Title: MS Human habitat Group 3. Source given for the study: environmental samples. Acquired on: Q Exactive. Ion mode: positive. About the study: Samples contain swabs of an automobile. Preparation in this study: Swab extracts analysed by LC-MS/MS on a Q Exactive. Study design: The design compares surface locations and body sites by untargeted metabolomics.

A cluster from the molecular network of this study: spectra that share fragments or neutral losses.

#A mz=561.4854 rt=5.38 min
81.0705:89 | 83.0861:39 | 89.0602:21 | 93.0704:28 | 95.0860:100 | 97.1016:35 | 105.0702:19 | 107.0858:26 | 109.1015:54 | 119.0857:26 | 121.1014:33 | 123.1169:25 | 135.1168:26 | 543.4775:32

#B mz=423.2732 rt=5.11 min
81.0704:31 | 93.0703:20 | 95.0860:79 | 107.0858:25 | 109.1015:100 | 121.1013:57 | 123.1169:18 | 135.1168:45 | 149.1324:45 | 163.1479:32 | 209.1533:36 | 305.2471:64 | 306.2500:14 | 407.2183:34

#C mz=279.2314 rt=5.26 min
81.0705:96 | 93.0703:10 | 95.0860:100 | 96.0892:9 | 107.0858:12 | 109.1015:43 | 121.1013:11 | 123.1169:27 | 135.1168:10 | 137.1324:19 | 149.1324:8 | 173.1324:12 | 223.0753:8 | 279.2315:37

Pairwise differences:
C to A: +282.2541, +C18H34O2
C to B: +144.0419, +C6H8O4

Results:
C: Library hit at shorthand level: FA 18:3 | C18H30O2 | [M+H]+. Compound class: fatty acid.
A: Ion formula C36H65O4+; adduct and structure open. Class: Fatty Acyls.
B: Best ion formula, uncertain: C24H39O6+.
